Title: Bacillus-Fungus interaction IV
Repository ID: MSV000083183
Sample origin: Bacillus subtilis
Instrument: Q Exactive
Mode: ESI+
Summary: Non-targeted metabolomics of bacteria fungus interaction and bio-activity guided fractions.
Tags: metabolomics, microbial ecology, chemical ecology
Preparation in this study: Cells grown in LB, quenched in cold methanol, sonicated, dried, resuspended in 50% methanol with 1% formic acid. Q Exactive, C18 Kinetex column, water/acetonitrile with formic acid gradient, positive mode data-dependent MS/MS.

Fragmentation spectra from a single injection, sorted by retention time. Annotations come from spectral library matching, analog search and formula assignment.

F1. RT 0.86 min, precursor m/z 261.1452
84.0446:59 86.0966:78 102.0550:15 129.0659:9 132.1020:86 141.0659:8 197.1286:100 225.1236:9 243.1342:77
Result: Likely formula C11H20N2O5 ([M+H]+, ion C11H21N2O5+). Class: Carboxylic acids and derivatives.
Ranked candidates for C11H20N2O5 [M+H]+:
Glu-Leu, CC(C)CC(NC(=O)C(N)CCC(=O)O)C(=O)O: 50%
glutamylisoleucine, CCC(C)C(NC(=O)C(N)CCC(=O)O)C(=O)O: 4%
other: 46%
Fragment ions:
243.1342: C11H19N2O4+ (loss of H2O)
225.1236: C11H17N2O3+ (loss of 2 H2O)
197.1286: C10H17N2O2+ (loss of CH2O2 + H2O)
141.0659: C6H9N2O2+
132.1020: C6H14NO2+
129.0659: C5H9N2O2+
102.0550: C4H8NO2+
86.0966: C5H12N+
84.0446: C4H6NO+

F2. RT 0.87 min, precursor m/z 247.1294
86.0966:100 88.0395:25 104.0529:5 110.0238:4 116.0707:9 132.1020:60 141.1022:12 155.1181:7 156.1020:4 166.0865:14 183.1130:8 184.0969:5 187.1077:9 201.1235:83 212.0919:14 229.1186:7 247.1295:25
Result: Putatively aspartylleucine (C10H18N2O5, [M+H]+): CC(C)CC(NC(=O)C(N)CC(=O)O)C(=O)O No standard was run, so an isomer is possible.
Fragment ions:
247.1295: C10H19N2O5+ (precursor)
229.1186: C10H17N2O4+ (loss of H2O)
212.0919: C10H14NO4+ (loss of H2O + NH3)
201.1235: C9H17N2O3+ (loss of CH2O2)
187.1077: C8H15N2O3+ (loss of C2H4O2)
184.0969: C9H14NO3+ (loss of CH5NO2)
183.1130: C9H15N2O2+ (loss of CH2O2 + H2O)
166.0865: C9H12NO2+ (loss of CH7NO3)
156.1020: C8H14NO2+ (loss of C2H5NO3)
155.1181: C8H15N2O+ (loss of C2H4O4)
141.1022: C7H13N2O+
132.1020: C6H14NO2+
116.0707: C5H10NO2+
110.0238: C5H4NO2+
88.0395: C3H6NO2+
86.0966: C5H12N+

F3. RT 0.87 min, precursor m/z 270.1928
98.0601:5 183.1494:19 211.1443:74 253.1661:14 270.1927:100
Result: Likely formula C12H23N5O2 ([M+H]+, ion C12H24N5O2+). Class: Carboxylic acids and derivatives.
Ranked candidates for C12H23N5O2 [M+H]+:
cyclo(L-Leu-Arg), CC(C)CC1NC(=O)C(CCCNC(=N)N)NC1=O: 44%
CCC(C)C1NC(=O)C(CCCNC(=N)N)NC1=O (in silico): 7%
other: 49%
Fragment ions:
270.1927: C12H24N5O2+ (precursor)
253.1661: C12H21N4O2+ (loss of NH3)
211.1443: C11H19N2O2+ (loss of CH5N3)
183.1494: C10H19N2O+ (loss of C2H5N3O)
98.0601: C5H8NO+

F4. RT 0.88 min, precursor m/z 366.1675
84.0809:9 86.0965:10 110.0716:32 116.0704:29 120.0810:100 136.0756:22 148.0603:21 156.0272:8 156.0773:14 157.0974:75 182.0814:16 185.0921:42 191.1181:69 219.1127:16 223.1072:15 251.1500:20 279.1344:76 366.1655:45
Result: Likely formula C17H23N3O6 ([M+H]+, ion C17H24N3O6+).
Fragment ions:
366.1655: C17H24N3O6+ (precursor)
279.1344: C14H19N2O4+ (loss of C3H5NO2)
223.1072: C11H15N2O3+
219.1127: C12H15N2O2+
191.1181: C11H15N2O+
185.0921: C8H13N2O3+
182.0814: C9H12NO3+
157.0974: C7H13N2O2+
156.0773: C6H10N3O2+
148.0603: C5H10NO4+
136.0756: C8H10NO+
120.0810: C8H10N+
116.0704: C5H10NO2+
110.0716: C5H8N3+
86.0965: C5H12N+
84.0809: C5H10N+

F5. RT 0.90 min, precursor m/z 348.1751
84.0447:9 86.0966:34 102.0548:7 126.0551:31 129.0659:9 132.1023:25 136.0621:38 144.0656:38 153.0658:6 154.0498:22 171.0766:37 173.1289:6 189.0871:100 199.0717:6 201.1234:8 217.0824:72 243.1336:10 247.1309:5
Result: Likely formula C14H25N3O7 ([M+H]+, ion C14H26N3O7+).
Fragment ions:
243.1336: C11H19N2O4+
217.0824: C8H13N2O5+
201.1234: C9H17N2O3+
199.0717: C8H11N2O4+
189.0871: C7H13N2O4+
173.1289: C8H17N2O2+
171.0766: C7H11N2O3+
154.0498: C7H8NO3+
153.0658: C7H9N2O2+
144.0656: C6H10NO3+
132.1023: C6H14NO2+
129.0659: C5H9N2O2+
126.0551: C6H8NO2+
102.0548: C4H8NO2+
86.0966: C5H12N+
84.0447: C4H6NO+

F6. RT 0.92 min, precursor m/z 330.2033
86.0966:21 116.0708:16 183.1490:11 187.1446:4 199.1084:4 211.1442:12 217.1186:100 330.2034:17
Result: Likely formula C15H27N3O5 ([M+H]+, ion C15H28N3O5+). Class: Carboxylic acids and derivatives.
Ranked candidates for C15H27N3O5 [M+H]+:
Ile-Pro-Thr, CCC(C)C(N)C(=O)N1CCCC1C(=O)NC(C(=O)O)C(C)O: 30%
Leu-Pro-Thr, CC(C)CC(N)C(=O)N1CCCC1C(=O)NC(C(=O)O)C(C)O: 17%
other: 53%
Fragment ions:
330.2034: C15H28N3O5+ (precursor)
217.1186: C9H17N2O4+
211.1442: C11H19N2O2+
199.1084: C9H15N2O3+
187.1446: C9H19N2O2+
183.1490: C10H19N2O+
116.0708: C5H10NO2+
86.0966: C5H12N+

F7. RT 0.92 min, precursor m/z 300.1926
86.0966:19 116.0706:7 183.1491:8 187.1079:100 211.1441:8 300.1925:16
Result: Likely formula C14H25N3O4 ([M+H]+, ion C14H26N3O4+).
Fragment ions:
300.1925: C14H26N3O4+ (precursor)
211.1441: C11H19N2O2+ (loss of C3H7NO2)
187.1079: C8H15N2O3+
183.1491: C10H19N2O+
116.0706: C5H10NO2+
86.0966: C5H12N+

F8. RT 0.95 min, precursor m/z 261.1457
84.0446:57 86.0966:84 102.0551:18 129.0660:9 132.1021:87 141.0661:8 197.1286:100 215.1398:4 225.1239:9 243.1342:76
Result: Likely formula C11H20N2O5 ([M+H]+, ion C11H21N2O5+).
Ranked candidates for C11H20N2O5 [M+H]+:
Glu-Leu, CC(C)CC(NC(=O)C(N)CCC(=O)O)C(=O)O: 50%
glutamylisoleucine, CCC(C)C(NC(=O)C(N)CCC(=O)O)C(=O)O: 4%
other: 46%
Fragment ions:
243.1342: C11H19N2O4+ (loss of H2O)
225.1239: C11H17N2O3+ (loss of 2 H2O)
215.1398: C10H19N2O3+ (loss of CH2O2)
197.1286: C10H17N2O2+ (loss of CH2O2 + H2O)
141.0661: C6H9N2O2+
132.1021: C6H14NO2+
129.0660: C5H9N2O2+
102.0551: C4H8NO2+
86.0966: C5H12N+
84.0446: C4H6NO+

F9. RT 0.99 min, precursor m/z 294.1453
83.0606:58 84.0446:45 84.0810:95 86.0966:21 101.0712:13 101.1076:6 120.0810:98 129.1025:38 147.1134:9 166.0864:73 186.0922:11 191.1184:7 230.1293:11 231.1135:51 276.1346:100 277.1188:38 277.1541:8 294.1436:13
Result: Composition C14H20N3O4+; not identified further. Class: Carboxylic acids and derivatives.
Fragment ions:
294.1436: C14H20N3O4+ (precursor)
277.1188: C14H17N2O4+ (loss of NH3)
276.1346: C14H18N3O3+ (loss of H2O)
231.1135: C13H15N2O2+ (loss of CH5NO2)
230.1293: C13H16N3O+ (loss of CH2O2 + H2O)
191.1184: C11H15N2O+
186.0922: C12H12NO+
166.0864: C9H12NO2+
147.1134: C6H15N2O2+
129.1025: C6H13N2O+
120.0810: C8H10N+
101.1076: C5H13N2+
101.0712: C4H9N2O+
86.0966: C5H12N+
84.0810: C5H10N+
84.0446: C4H6NO+
83.0606: C4H7N2+

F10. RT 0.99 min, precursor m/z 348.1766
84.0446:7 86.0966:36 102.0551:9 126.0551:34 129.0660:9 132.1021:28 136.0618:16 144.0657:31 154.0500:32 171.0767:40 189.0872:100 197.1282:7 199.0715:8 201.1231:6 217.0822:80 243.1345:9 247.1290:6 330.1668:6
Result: Likely formula C14H25N3O7 ([M+H]+, ion C14H26N3O7+).
Fragment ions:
330.1668: C14H24N3O6+ (loss of H2O)
247.1290: C10H19N2O5+
243.1345: C11H19N2O4+
217.0822: C8H13N2O5+
201.1231: C9H17N2O3+
199.0715: C8H11N2O4+
197.1282: C10H17N2O2+
189.0872: C7H13N2O4+
171.0767: C7H11N2O3+
154.0500: C7H8NO3+
144.0657: C6H10NO3+
132.1021: C6H14NO2+
129.0660: C5H9N2O2+
126.0551: C6H8NO2+
102.0551: C4H8NO2+
86.0966: C5H12N+
84.0446: C4H6NO+

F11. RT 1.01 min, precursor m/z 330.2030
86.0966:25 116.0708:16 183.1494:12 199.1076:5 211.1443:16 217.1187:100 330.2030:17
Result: Likely formula C15H27N3O5 ([M+H]+, ion C15H28N3O5+). Class: Carboxylic acids and derivatives.
Ranked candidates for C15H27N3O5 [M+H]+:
Ile-Pro-Thr, CCC(C)C(N)C(=O)N1CCCC1C(=O)NC(C(=O)O)C(C)O: 30%
Leu-Pro-Thr, CC(C)CC(N)C(=O)N1CCCC1C(=O)NC(C(=O)O)C(C)O: 17%
other: 53%
Fragment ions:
330.2030: C15H28N3O5+ (precursor)
217.1187: C9H17N2O4+
211.1443: C11H19N2O2+
199.1076: C9H15N2O3+
183.1494: C10H19N2O+
116.0708: C5H10NO2+
86.0966: C5H12N+

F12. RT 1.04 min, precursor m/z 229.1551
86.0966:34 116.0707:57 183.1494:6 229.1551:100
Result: Composition C11H21N2O3+; not identified further. May be an in-source fragment.
Fragment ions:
229.1551: C11H21N2O3+ (precursor)
183.1494: C10H19N2O+ (loss of CH2O2)
116.0707: C5H10NO2+
86.0966: C5H12N+

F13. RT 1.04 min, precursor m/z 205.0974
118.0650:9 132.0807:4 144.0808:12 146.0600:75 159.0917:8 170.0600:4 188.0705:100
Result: [M+H]+ of Tryptophan (C11H12N2O2); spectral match. NC(Cc1c[nH]c2ccccc12)C(=O)O Ambiguous: O=C(O)CNCc1c[nH]c2ccccc12 fits too. (Indoles and derivatives).
Fragment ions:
188.0705: C11H10NO2+ (loss of NH3)
170.0600: C11H8NO+ (loss of H2O + NH3)
159.0917: C10H11N2+ (loss of CH2O2)
146.0600: C9H8NO+ (loss of C2H5NO)
144.0808: C10H10N+ (loss of CH3NO2)
132.0807: C9H10N+ (loss of C2H3NO2)
118.0650: C8H8N+ (loss of C3H5NO2)

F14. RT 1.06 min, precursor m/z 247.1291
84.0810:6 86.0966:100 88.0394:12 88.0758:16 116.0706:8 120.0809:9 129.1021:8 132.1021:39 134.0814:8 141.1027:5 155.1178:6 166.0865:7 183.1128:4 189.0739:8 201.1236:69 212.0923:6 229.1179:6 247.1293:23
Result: Composition C10H19N2O5+; not identified further. May be an in-source fragment.
Fragment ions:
247.1293: C10H19N2O5+ (precursor)
229.1179: C10H17N2O4+ (loss of H2O)
212.0923: C10H14NO4+ (loss of H2O + NH3)
201.1236: C9H17N2O3+ (loss of CH2O2)
183.1128: C9H15N2O2+ (loss of CH2O2 + H2O)
166.0865: C9H12NO2+ (loss of CH7NO3)
155.1178: C8H15N2O+ (loss of C2H4O4)
141.1027: C7H13N2O+
134.0814: C5H12NO3+
132.1021: C6H14NO2+
129.1021: C6H13N2O+
120.0809: C8H10N+
116.0706: C5H10NO2+
88.0758: C4H10NO+
88.0394: C3H6NO2+
86.0966: C5H12N+
84.0810: C5H10N+

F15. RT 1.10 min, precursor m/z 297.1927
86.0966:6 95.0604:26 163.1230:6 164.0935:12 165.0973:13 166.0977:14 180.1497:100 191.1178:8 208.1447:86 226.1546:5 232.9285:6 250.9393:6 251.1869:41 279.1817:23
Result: Likely formula C14H24N4O3 ([M+H]+, ion C14H25N4O3+). Class: Carboxylic acids and derivatives.
Fragment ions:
279.1817: C14H23N4O2+ (loss of H2O)
251.1869: C13H23N4O+ (loss of CH2O2)
226.1546: C11H20N3O2+ (loss of C3H5NO)
208.1447: C11H18N3O+ (loss of C3H7NO2)
191.1178: C11H15N2O+
180.1497: C10H18N3+
166.0977: C8H12N3O+
163.1230: C10H15N2+
95.0604: C5H7N2+
86.0966: C5H12N+

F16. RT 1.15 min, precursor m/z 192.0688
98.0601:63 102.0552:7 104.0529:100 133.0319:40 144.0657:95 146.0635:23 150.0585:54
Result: Level 2: N-acetyl-dl-methionine | C7H13NO3S | [M+H]+ | CSCCC(N=C(C)O)C(=O)O The isomer CCCC(=O)NC(CS)C(=O)O fits about as well.
Fragment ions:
150.0585: C5H12NO2S+ (loss of C2H2O)
146.0635: C6H12NOS+ (loss of CH2O2)
144.0657: C6H10NO3+ (loss of CH4S)
133.0319: C5H9O2S+ (loss of C2H5NO)
104.0529: C4H10NS+ (loss of C3H4O3)
102.0552: C4H8NO2+ (loss of C3H6OS)
98.0601: C5H8NO+ (loss of C2H6O2S)

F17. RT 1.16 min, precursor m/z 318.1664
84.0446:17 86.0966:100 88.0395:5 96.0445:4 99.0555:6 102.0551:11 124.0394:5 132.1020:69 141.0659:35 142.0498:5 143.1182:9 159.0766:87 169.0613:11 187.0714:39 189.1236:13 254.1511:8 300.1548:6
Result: Likely formula C13H23N3O6 ([M+H]+, ion C13H24N3O6+). Class: Carboxylic acids and derivatives.
Ranked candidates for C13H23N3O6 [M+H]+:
Glu-Gly-Leu, CC(C)CC(NC(=O)CNC(=O)C(N)CCC(=O)O)C(=O)O: 16%
Glu-Gly-Ile, CCC(C)C(NC(=O)CNC(=O)C(N)CCC(=O)O)C(=O)O: 8%
other: 76%
Fragment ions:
300.1548: C13H22N3O5+ (loss of H2O)
254.1511: C12H20N3O3+ (loss of CH2O2 + H2O)
189.1236: C8H17N2O3+
187.0714: C7H11N2O4+
169.0613: C7H9N2O3+
159.0766: C6H11N2O3+
143.1182: C7H15N2O+
142.0498: C6H8NO3+
141.0659: C6H9N2O2+
132.1020: C6H14NO2+
124.0394: C6H6NO2+
102.0551: C4H8NO2+
99.0555: C4H7N2O+
96.0445: C5H6NO+
88.0395: C3H6NO2+
86.0966: C5H12N+
84.0446: C4H6NO+

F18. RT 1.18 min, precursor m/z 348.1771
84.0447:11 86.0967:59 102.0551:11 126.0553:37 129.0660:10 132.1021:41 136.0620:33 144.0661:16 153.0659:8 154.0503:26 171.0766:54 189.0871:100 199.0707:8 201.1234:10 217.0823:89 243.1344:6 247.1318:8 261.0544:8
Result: Likely formula C14H25N3O7 ([M+H]+, ion C14H26N3O7+).
Fragment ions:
243.1344: C11H19N2O4+
217.0823: C8H13N2O5+
201.1234: C9H17N2O3+
199.0707: C8H11N2O4+
189.0871: C7H13N2O4+
171.0766: C7H11N2O3+
154.0503: C7H8NO3+
153.0659: C7H9N2O2+
144.0661: C6H10NO3+
132.1021: C6H14NO2+
129.0660: C5H9N2O2+
126.0553: C6H8NO2+
102.0551: C4H8NO2+
86.0967: C5H12N+
84.0447: C4H6NO+

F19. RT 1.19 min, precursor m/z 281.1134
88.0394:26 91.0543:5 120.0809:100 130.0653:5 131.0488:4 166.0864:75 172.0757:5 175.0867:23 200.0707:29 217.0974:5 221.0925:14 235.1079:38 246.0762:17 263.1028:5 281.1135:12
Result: [M+H]+, C13H16N2O5, NC(CC(=O)O)C(O)=NC(Cc1ccccc1)C(=O)O, Asp-Phe [level 2]. Compound class: Carboxylic acids and derivatives.
Fragment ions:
281.1135: C13H17N2O5+ (precursor)
263.1028: C13H15N2O4+ (loss of H2O)
246.0762: C13H12NO4+ (loss of H2O + NH3)
235.1079: C12H15N2O3+ (loss of CH2O2)
221.0925: C11H13N2O3+ (loss of C2H4O2)
217.0974: C12H13N2O2+ (loss of CH2O2 + H2O)
200.0707: C12H10NO2+ (loss of CH7NO3)
175.0867: C10H11N2O+
172.0757: C11H10NO+
166.0864: C9H12NO2+
131.0488: C9H7O+
130.0653: C9H8N+
120.0809: C8H10N+ phenylalanine immonium
91.0543: C7H7+ benzyl/tropylium
88.0394: C3H6NO2+

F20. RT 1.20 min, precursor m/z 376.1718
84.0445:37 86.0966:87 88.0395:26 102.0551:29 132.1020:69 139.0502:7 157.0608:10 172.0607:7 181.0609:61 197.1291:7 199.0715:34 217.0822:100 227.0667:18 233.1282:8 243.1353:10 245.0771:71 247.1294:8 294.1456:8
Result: Likely formula C15H25N3O8 ([M+H]+, ion C15H26N3O8+). Class: Polypeptides.
Ranked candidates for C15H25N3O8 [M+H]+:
Asp-Glu-Leu, CC(C)CC(NC(=O)C(CCC(=O)O)NC(=O)C(N)CC(=O)O)C(=O)O: 10%
Asp-Glu-Ile, CCC(C)C(NC(=O)C(CCC(=O)O)NC(=O)C(N)CC(=O)O)C(=O)O: 7%
Glu-Asp-Ile, CCC(C)C(NC(=O)C(CC(=O)O)NC(=O)C(N)CCC(=O)O)C(=O)O: 4%
other: 79%
Fragment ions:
294.1456: C14H20N3O4+ (loss of CH6O4)
247.1294: C10H19N2O5+
245.0771: C9H13N2O6+
233.1282: C13H17N2O2+
227.0667: C9H11N2O5+
217.0822: C8H13N2O5+
199.0715: C8H11N2O4+
197.1291: C10H17N2O2+
181.0609: C8H9N2O3+
172.0607: C7H10NO4+
157.0608: C6H9N2O3+
139.0502: C6H7N2O2+
132.1020: C6H14NO2+
102.0551: C4H8NO2+
88.0395: C3H6NO2+
86.0966: C5H12N+
84.0445: C4H6NO+
